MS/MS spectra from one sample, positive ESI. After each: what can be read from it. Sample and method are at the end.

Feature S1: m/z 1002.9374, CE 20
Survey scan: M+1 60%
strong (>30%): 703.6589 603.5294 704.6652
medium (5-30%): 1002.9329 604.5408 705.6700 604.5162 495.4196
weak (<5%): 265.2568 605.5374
Lipid: TG 61:2 (C64H120O6, [M+NH4]+). Only the total of carbons and double bonds is known. It comes off at 695 s.
Assigned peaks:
- m/z 495.4196 C34H55O2+
- m/z 604.5408 C39H72O4+•
- m/z 703.6589 C46H87O4+
- m/z 1002.9329 C64H124NO6+ precursor

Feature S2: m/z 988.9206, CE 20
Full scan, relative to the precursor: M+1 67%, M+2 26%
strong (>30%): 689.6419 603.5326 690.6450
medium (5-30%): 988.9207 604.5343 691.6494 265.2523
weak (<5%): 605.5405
triacylglycerol; TG 60:2; C63H118O6; [M+NH4]+. It comes off at 675 s.
Assigned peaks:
- m/z 265.2523 C18H33O+
- m/z 603.5326 C39H71O4+
- m/z 689.6419 C45H85O4+
- m/z 988.9207 C63H122NO6+ precursor

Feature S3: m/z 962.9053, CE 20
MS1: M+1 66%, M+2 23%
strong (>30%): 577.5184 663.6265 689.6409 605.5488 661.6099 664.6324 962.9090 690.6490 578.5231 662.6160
triacylglycerol; TG 58:1; C61H116O6; [M+NH4]+. Only the total of carbons and double bonds is known. It comes off at 671 s.
Assigned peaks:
- m/z 577.5184 C37H69O4+
- m/z 605.5488 C39H73O4+
- m/z 661.6099 C43H81O4+
- m/z 663.6265 C43H83O4+
- m/z 689.6409 C45H85O4+
- m/z 962.9090 C61H120NO6+ precursor

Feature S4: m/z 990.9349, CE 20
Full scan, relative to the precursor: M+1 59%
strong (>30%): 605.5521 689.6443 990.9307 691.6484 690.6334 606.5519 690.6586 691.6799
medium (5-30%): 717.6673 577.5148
The ion is best explained as C63H124NO6+. It comes off at 707 s.
Assigned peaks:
- m/z 605.5521 C39H73O4+
- m/z 689.6443 C45H85O4+
- m/z 717.6673 C46H87NO4+•
- m/z 990.9307 C63H124NO6+ precursor

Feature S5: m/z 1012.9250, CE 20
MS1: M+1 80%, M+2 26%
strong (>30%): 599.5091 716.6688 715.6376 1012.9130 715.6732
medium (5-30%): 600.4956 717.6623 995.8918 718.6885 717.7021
Composition C65H122NO6+; not identified further. Class: Glycerolipids. It comes off at 660 s.
Assigned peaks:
- m/z 600.4956 C38H66NO4+
- m/z 716.6688 C47H88O4+•
- m/z 717.6623 C46H87NO4+•

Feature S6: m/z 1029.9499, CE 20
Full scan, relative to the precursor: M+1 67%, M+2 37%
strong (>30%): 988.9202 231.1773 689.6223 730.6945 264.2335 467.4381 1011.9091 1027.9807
Composition C65H125N2O6+; not identified further. This ion alone may not settle the call. It comes off at 676 s.
Assigned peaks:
- m/z 264.2335 C17H30NO+
- m/z 467.4381 C32H55N2+
- m/z 689.6223 C43H81N2O4+
- m/z 988.9202 C62H120N2O6+•

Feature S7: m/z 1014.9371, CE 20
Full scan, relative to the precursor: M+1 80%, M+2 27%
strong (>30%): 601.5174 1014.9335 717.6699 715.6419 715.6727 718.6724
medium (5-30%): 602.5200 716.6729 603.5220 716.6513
Unassigned. It comes off at 687 s.

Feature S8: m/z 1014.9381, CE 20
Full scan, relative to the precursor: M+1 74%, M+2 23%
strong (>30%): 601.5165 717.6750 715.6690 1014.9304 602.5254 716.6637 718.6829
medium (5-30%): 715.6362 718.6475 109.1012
Precursor ion composition C65H124NO6+; no structure assigned. It comes off at 684 s.
Assigned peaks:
- m/z 109.1012 C8H13+
- m/z 601.5165 C39H69O4+
- m/z 602.5254 C39H70O4+•
- m/z 716.6637 C47H88O4+•
- m/z 717.6750 C47H89O4+
- m/z 1014.9304 C65H124NO6+ precursor

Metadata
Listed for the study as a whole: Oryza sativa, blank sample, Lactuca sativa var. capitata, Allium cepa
Mass spectrometer: Waters Xevo G2 Q-Tof
This injection: cultivar: Kurofune edamame; organism: Glycine max; tissue: seed
Title: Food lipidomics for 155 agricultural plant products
